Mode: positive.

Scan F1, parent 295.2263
over 40% at m/z 277.2159 [C18H29O2+ (loss of H2O)] 111.0804 [C7H11O+] 295.2265 [C18H31O3+ precursor].
10 to 40% at m/z 81.0700 [C6H9+] 172.0967 93.0699 [C7H9+] 95.0855 [C7H11+] 165.1273 [C11H17O+] 151.1118 [C10H15O+] 90.9767 147.1173 [C11H15+] 91.0542 [C7H7+] 149.1324 [C11H17+] 121.1010 [C9H13+] 109.1013 [C8H13+] 161.1325 [C12H17+] 97.0650 [C6H9O+] 105.0699 [C8H9+] 133.1015 [C10H13+] 259.2050 [C18H27O+ (loss of 2 H2O)] 85.1013 [C6H13+] 83.0858 [C6H11+].
Result: Composition C18H31O3+; not identified further. RT 375 s.

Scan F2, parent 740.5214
over 40% at m/z 599.5042 [C39H67O4+].
10 to 40% at m/z 81.0701 [C6H9+] 95.0857 [C7H11+] 109.1015 [C8H13+] 306.2792 [C20H36NO+].
up to 10% at m/z 93.0700 [C7H9+] 123.1167 [C9H15+] 107.0855 [C8H11+] 121.1011 [C9H13+] 133.1013 [C10H13+] 337.2734 [C21H37O3+] 83.0855 [C6H11+] 263.2367 [C18H31O+] 135.1166 [C10H15+] 147.1166 [C11H15+] 79.0543 [C6H7+] 161.1326 [C12H17+] 175.1484 105.0695 91.0544 163.1477 119.0857.
Result: Level 3: PE 36:4 | C41H74NO8P | [M+H]+. RT 380 s.

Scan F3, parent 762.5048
over 40% at m/z 164.0085 [C2H8NNaO4P+] 120.9661 621.4882.
10 to 40% at m/z 573.4875 719.4636 [C39H69NaO8P+ (loss of C2H5N)] 95.0857 [C7H11+] 599.5054 [C39H67O4+].
up to 10% at m/z 81.0701 [C6H9+] 184.0742 79.0545 [C6H7+] 109.1013 [C8H13+] 93.0693 [C7H9+] 155.9072 110.0518 115.1031.
Result: Composition C41H74NNaO8P+; not identified further. Likely class: Glycerophospholipids. RT 380 s.

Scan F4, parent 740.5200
over 40% at m/z 599.5042 [C39H67O4+].
10 to 40% at m/z 95.0856 [C7H11+] 81.0701 [C6H9+] 109.1013 [C8H13+] 306.2782 [C20H36NO+].
up to 10% at m/z 123.1168 [C9H15+] 133.1013 [C10H13+] 263.2366 [C18H31O+] 107.0855 [C8H11+] 93.0699 [C7H9+] 121.1013 [C9H13+] 337.2729 [C21H37O3+] 79.0544 [C6H7+] 119.0859 91.0542 147.1174 149.1325 105.0697 175.1481 83.0854 137.1326.
Result: PE 36:4, C41H74NO8P, [M+H]+; phosphatidylethanolamine by its class-specific fragments. RT 384 s.

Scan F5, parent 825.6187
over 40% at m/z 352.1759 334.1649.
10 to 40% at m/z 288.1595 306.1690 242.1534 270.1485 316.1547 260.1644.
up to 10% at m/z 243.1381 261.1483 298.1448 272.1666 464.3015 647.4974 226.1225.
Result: Unassigned. RT 389 s.

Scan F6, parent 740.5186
over 40% at m/z 599.5041 [C39H67O4+].
10 to 40% at m/z 81.0700 [C6H9+] 95.0856 [C7H11+] 308.1485 [C16H22NO5+] 309.1523 [C23H19N+•] 306.2778 [C20H36NO+] 109.1012 [C8H13+].
up to 10% at m/z 123.1168 [C9H15+] 93.0700 [C7H9+] 107.0856 [C8H11+] 234.1486 [C14H20NO2+] 263.2367 [C18H31O+] 91.0543 [C7H7+] 105.0699 [C8H9+] 79.0542 121.1010 161.1323 175.1486 337.2742 119.0856 291.1428 262.1424.
Result: Lipid: PE 36:4 (C41H74NO8P, [M+H]+). RT 390 s.

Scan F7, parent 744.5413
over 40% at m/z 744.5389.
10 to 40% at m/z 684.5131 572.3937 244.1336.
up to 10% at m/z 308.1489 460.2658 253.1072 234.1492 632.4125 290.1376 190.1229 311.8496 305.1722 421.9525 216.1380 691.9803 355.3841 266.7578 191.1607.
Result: Not annotated. RT 393 s.

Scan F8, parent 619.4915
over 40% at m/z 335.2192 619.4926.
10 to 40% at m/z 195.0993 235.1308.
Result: Unknown. RT 397 s.

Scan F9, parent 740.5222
over 40% at m/z 599.5040 [C39H67O4+].
10 to 40% at m/z 81.0701 [C6H9+] 95.0857 [C7H11+] 109.1015 [C8H13+] 306.2781 [C20H36NO+] 309.1327.
up to 10% at m/z 93.0699 [C7H9+] 123.1167 [C9H15+] 133.1010 [C10H13+] 263.2362 [C18H31O+] 83.0858 [C6H11+] 121.1011 [C9H13+] 235.1322 [C14H19O3+] 135.1167 [C10H15+] 119.0854 79.0543 337.2745 91.0543 161.1324 97.1017 147.1165 107.0856.
Result: Fragments are those of a phosphatidylethanolamine. Mass fits PE 36:4, C41H74NO8P, as [M+H]+. RT 406 s.

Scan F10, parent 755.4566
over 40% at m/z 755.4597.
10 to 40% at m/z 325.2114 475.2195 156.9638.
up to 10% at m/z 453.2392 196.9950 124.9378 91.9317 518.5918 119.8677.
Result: No confident match or formula. RT 407 s.

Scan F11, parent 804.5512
over 40% at m/z 146.9818 [C2H5NaO4P+] 621.4877 86.0966 [C5H12N+].
10 to 40% at m/z 745.4747 [C41H71NaO8P+ (loss of C3H9N)] 804.5505 [C44H80NNaO8P+ precursor].
up to 10% at m/z 81.0699 [C6H9+] 192.0134 742.4052 385.0805 552.9052 279.9781.
Result: Likely formula C44H80NO8P ([M+Na]+, ion C44H80NNaO8P+). RT 409 s.

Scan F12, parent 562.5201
over 40% at m/z 544.5101 [C36H66NO2+ (loss of H2O)] 284.2946 [C18H38NO+].
10 to 40% at m/z 266.2851 [C18H36N+] 95.0856 [C7H11+] 81.0701 [C6H9+] 109.1012 [C8H13+].
up to 10% at m/z 282.2799 [C18H36NO+] 526.4990 [C36H64NO+ (loss of 2 H2O)] 262.2538 121.1010 254.2840 83.0858 93.0700 97.1013 302.3053 264.2691 107.0858 446.7651 131.8554 86.9153.
Result: Ion formula probably C36H68NO3+. This ion alone may not settle the call. RT 410 s.

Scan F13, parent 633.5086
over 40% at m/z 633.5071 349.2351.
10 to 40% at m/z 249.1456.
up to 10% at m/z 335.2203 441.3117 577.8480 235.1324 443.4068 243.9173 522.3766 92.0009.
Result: No confident match or formula. RT 410 s.

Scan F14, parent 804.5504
over 40% at m/z 146.9819 [C2H5NaO4P+] 621.4832 86.0967 [C5H12N+].
10 to 40% at m/z 745.4782 [C41H71NaO8P+ (loss of C3H9N)] 804.5436 [C44H80NNaO8P+ precursor].
up to 10% at m/z 81.0700 [C6H9+] 95.0855 [C7H11+] 599.5020 262.1815 [C16H24NO2+] 521.3502 347.7581 133.0607.
Result: Likely formula C44H80NO8P ([M+Na]+, ion C44H80NNaO8P+). Likely class: Glycerophospholipids. RT 411 s.

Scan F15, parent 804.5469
over 40% at m/z 146.9821 [C2H5NaO4P+] 621.4863 86.0965 [C5H12N+].
10 to 40% at m/z 745.4734 804.5559 [C44H80NNaO8P+ precursor] 81.0703 [C6H9+].
up to 10% at m/z 599.5053 [C39H67O4+] 253.3008 355.8687 95.0857 [C7H11+] 119.8675 117.0028.
Result: Likely formula C44H80NO8P ([M+Na]+, ion C44H80NNaO8P+). RT 412 s.

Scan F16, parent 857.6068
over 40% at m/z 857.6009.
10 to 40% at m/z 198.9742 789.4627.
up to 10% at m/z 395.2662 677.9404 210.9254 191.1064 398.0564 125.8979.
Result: Unknown. RT 413 s.

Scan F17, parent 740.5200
over 40% at m/z 599.5036 [C39H67O4+].
10 to 40% at m/z 81.0701 [C6H9+] 95.0856 [C7H11+] 239.0551 109.1013 [C8H13+] 149.0602 [C9H9O2+] 93.0699 [C7H9+].
up to 10% at m/z 306.2775 [C20H36NO+] 257.0656 221.0447 [C11H9O5+] 79.0544 [C6H7+] 107.0855 [C8H11+] 121.1011 [C9H13+] 105.0698 [C8H9+] 263.2361 123.1168 177.0546 133.1011 337.2746 97.1013 91.0542 135.1167.
Result: Fragments are those of a phosphatidylethanolamine. Mass fits PE 36:4, C41H74NO8P, as [M+H]+. RT 415 s.

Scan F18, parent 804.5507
over 40% at m/z 146.9820 [C2H5NaO4P+] 621.4840 745.4810 [C41H71NaO8P+ (loss of C3H9N)].
10 to 40% at m/z 86.0967 [C5H12N+] 804.5475 [C44H80NNaO8P+ precursor] 81.0700 [C6H9+].
up to 10% at m/z 396.6787 160.2054 247.2937 123.1163 [C9H15+] 319.7864 312.8553 417.3608 125.1484 177.0362 98.8553.
Result: Likely formula C44H80NO8P ([M+Na]+, ion C44H80NNaO8P+). RT 418 s.

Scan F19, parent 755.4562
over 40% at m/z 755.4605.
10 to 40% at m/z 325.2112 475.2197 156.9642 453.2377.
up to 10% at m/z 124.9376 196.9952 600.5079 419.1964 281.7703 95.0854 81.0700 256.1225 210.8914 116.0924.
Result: Not annotated. RT 419 s.

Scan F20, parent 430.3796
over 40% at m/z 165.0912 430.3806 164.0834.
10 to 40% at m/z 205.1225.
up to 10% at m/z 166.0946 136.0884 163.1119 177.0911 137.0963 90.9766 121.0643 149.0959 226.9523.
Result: Not annotated. RT 421 s.

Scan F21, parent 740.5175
over 40% at m/z 599.5044 [C39H67O4+].
10 to 40% at m/z 81.0700 [C6H9+] 95.0857 [C7H11+] 109.1013 [C8H13+] 93.0699 [C7H9+] 306.2791 [C20H36NO+].
up to 10% at m/z 107.0854 [C8H11+] 123.1171 [C9H15+] 239.0562 337.2734 [C21H37O3+] 263.2370 [C18H31O+] 121.1014 [C9H13+] 79.0545 [C6H7+] 133.1015 [C10H13+] 221.0453 [C11H9O5+] 135.1165 [C10H15+] 83.0860 91.0543 149.0604 175.1484 147.1172 447.3444.
Result: Likely formula C41H74NO8P ([M+H]+, ion C41H75NO8P+). Likely class: Glycerophospholipids. RT 422 s.

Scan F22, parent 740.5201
over 40% at m/z 599.5043 [C39H67O4+].
10 to 40% at m/z 81.0701 [C6H9+] 95.0856 [C7H11+].
up to 10% at m/z 306.2793 [C20H36NO+] 109.1014 [C8H13+] 107.0856 [C8H11+] 93.0701 [C7H9+] 123.1169 [C9H15+] 239.0546 121.1015 [C9H13+] 221.0455 [C11H9O5+] 79.0546 [C6H7+] 161.1327 [C12H17+] 337.2739 [C21H37O3+] 133.1012 [C10H13+] 83.0859 447.3478 175.1484 135.1169 263.2361.
Result: Level 3: PE 36:4 | C41H74NO8P | [M+H]+. RT 423 s.

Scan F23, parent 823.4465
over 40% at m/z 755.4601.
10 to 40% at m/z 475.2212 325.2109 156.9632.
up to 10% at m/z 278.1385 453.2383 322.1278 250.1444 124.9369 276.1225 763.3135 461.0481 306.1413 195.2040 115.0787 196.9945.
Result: Unassigned. RT 423 s.

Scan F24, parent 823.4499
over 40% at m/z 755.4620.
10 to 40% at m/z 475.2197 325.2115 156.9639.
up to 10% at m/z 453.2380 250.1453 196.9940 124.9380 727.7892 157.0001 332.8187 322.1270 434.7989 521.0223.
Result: Unassigned. RT 425 s.

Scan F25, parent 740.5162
over 40% at m/z 599.5042 [C39H67O4+].
10 to 40% at m/z 81.0701 [C6H9+] 95.0856 [C7H11+] 221.0448 [C11H9O5+] 109.1011 [C8H13+].
up to 10% at m/z 93.0701 [C7H9+] 306.2782 [C20H36NO+] 79.0543 [C6H7+] 83.0854 [C6H11+] 239.0545 107.0854 [C8H11+] 123.1166 [C9H15+] 121.1012 [C9H13+] 179.0340 [C9H7O4+] 119.0854 135.1168 105.0699 97.1012 133.1010 447.3449 337.2717 163.1479.
Result: Composition C41H75NO8P+; not identified further. RT 426 s.

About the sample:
Species: Zea mays, Bacillus subtilis
Instrument: Q-Exactive
Study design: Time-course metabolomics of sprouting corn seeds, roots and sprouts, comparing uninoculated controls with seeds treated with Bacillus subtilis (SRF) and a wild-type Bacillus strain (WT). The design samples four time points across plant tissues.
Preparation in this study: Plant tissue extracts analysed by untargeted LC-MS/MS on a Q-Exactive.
Time: time point T4
Material: seed
Data set: Corn Time Laps II
